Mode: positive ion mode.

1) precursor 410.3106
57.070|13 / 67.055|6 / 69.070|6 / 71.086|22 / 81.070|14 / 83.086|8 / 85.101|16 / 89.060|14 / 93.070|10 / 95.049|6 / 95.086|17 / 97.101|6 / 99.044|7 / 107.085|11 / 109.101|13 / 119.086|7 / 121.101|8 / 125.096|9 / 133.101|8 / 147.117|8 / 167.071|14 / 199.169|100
C20H44NO7+; most likely C20H40O7 as [M+NH4]+. No structure assigned. Estimated probability 0.98. Observed at 5.1 min.
Peak assignments: 57.070: C4H9+; 67.055: C5H7+; 69.070: C5H9+; 71.086: C5H11+; 81.070: C6H9+; 83.086: C6H11+; 85.101: C6H13+; 89.060: C4H9O2+; 93.070: C7H9+; 95.049: C6H7O+; 95.086: C7H11+; 97.101: C7H13+; 99.044: C5H7O2+; 107.085: C8H11+; 109.101: C8H13+; 119.086: C9H11+; 147.117: C11H15+; 167.071: C9H11O3+; 199.169: C12H23O2+
Ranked candidates for C20H40O7 [M+NH4]+: CCCCCCCCCC(=O)OCCOCCOCCOCCOCCO (49%); none of these (51%)

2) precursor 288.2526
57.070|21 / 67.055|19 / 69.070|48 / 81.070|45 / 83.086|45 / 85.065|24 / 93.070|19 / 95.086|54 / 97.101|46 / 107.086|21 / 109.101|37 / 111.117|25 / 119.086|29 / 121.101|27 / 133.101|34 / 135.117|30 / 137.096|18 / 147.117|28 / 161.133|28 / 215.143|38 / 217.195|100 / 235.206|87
C16H34NO3+; most likely C16H30O3 as [M+NH4]+. No structure assigned. Estimated probability 0.97. Observed at 5.0 min.
Peak assignments: 57.070: C4H9+; 67.055: C5H7+; 69.070: C5H9+; 81.070: C6H9+; 83.086: C6H11+; 85.065: C5H9O+; 93.070: C7H9+; 95.086: C7H11+; 97.101: C7H13+; 107.086: C8H11+; 109.101: C8H13+; 111.117: C8H15+; 119.086: C9H11+; 135.117: C10H15+; 137.096: C9H13O+; 147.117: C11H15+; 217.195: C16H25+; 235.206: C16H27O+

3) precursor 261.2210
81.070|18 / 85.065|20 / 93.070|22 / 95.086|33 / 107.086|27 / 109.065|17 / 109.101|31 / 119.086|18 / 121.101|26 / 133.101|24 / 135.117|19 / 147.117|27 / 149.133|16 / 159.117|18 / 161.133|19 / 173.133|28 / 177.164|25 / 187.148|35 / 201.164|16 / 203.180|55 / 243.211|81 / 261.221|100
Ion formula C18H29O+; adduct and structure open. Estimated probability 1.00. Observed at 5.0 min.
Peak assignments: 81.070: C6H9+; 85.065: C5H9O+; 93.070: C7H9+; 95.086: C7H11+; 107.086: C8H11+; 109.065: C7H9O+; 109.101: C8H13+; 119.086: C9H11+; 135.117: C10H15+; 147.117: C11H15+; 149.133: C11H17+; 159.117: C12H15+; 161.133: C12H17+; 173.133: C13H17+; 177.164: C13H21+; 187.148: C14H19+; 201.164: C15H21+; 203.180: C15H23+; 243.211: C18H27+; 261.221: C18H29O+ precursor

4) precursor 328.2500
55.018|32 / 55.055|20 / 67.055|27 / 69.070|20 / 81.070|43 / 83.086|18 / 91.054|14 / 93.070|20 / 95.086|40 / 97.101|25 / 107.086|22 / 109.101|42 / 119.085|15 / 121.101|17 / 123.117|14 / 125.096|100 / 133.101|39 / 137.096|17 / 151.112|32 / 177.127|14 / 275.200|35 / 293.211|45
C18H34NO4+; most likely C18H30O4 as [M+NH4]+. No structure assigned. Class: Fatty Acyls. Estimated probability 0.97. Observed at 5.1 min.
Peak assignments: 55.018: C3H3O+; 55.055: C4H7+; 67.055: C5H7+; 69.070: C5H9+; 81.070: C6H9+; 83.086: C6H11+; 91.054: C7H7+; 93.070: C7H9+; 95.086: C7H11+; 97.101: C7H13+; 107.086: C8H11+; 109.101: C8H13+; 119.085: C9H11+; 123.117: C9H15+; 137.096: C9H13O+; 151.112: C10H15O+; 177.127: C12H17O+; 275.200: C18H27O2+; 293.211: C18H29O3+

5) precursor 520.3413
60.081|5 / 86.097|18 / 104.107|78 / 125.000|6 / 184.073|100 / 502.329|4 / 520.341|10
LPC 18:2, C26H50NO7P, [M+H]+; lysophosphatidylcholine by its class-specific fragments. Observed at 5.0 min.
Peak assignments: 60.081: C3H10N+; 86.097: C5H12N+; 104.107: C5H14NO+; 125.000: C2H6O4P+; 184.073: C5H15NO4P+; 520.341: C26H51NO7P+ precursor

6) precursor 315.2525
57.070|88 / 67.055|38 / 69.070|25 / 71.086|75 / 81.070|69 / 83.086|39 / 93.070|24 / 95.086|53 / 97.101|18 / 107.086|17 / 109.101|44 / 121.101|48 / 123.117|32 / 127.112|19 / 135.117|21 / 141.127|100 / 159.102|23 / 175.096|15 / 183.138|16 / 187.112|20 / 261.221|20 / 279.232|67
C18H35O4+; most likely C18H34O4 as [M+H]+. No structure assigned. Estimated probability 0.93. Observed at 5.1 min.
Peak assignments: 57.070: C4H9+; 67.055: C5H7+; 69.070: C5H9+; 71.086: C5H11+; 81.070: C6H9+; 83.086: C6H11+; 93.070: C7H9+; 95.086: C7H11+; 97.101: C7H13+; 107.086: C8H11+; 109.101: C8H13+; 123.117: C9H15+; 127.112: C8H15O+; 135.117: C10H15+; 141.127: C9H17O+; 159.102: C8H15O3+; 175.096: C8H15O4+; 183.138: C11H19O2+; 261.221: C18H29O+; 279.232: C18H31O2+

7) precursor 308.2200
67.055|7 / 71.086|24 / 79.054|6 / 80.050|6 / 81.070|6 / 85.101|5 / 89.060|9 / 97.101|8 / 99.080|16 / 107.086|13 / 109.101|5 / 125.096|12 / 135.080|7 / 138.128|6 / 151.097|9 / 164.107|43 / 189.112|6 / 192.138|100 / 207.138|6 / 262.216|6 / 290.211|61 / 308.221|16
C18H30NO3+; most likely C18H29NO3 as [M+H]+. No structure assigned. Estimated probability 0.94. Observed at 5.1 min.
Peak assignments: 67.055: C5H7+; 71.086: C5H11+; 79.054: C6H7+; 80.050: C5H6N+; 81.070: C6H9+; 85.101: C6H13+; 97.101: C7H13+; 99.080: C6H11O+; 107.086: C8H11+; 109.101: C8H13+; 138.128: C9H16N+; 164.107: C10H14NO+; 192.138: C12H18NO+; 207.138: C13H19O2+; 262.216: C17H28NO+; 290.211: C18H28NO2+; 308.221: C18H30NO3+ precursor

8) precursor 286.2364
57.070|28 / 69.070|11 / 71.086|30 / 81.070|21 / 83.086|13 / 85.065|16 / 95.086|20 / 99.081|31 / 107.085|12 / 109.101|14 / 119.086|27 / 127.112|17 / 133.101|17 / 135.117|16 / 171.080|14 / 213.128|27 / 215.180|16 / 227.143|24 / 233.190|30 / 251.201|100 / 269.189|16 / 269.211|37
Ion formula probably C16H32NO3+. Estimated probability 0.61. Observed at 5.1 min.
Peak assignments: 57.070: C4H9+; 69.070: C5H9+; 71.086: C5H11+; 81.070: C6H9+; 83.086: C6H11+; 85.065: C5H9O+; 95.086: C7H11+; 99.081: C6H11O+; 107.085: C8H11+; 109.101: C8H13+; 119.086: C9H11+; 127.112: C8H15O+; 135.117: C10H15+; 215.180: C16H23+; 233.190: C16H25O+; 251.201: C16H27O2+; 269.211: C16H29O3+

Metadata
Sample origin: Homo sapiens
Instrument: Q Exactive
Run details: material: nasal cavity; clinical group: healthy; extract: ethanol-water (9:1); method: C18 positive ESI, Q Exactive
Dataset: Amerindians UrbanizationGradient
Tags: feces, urine, skin, urban
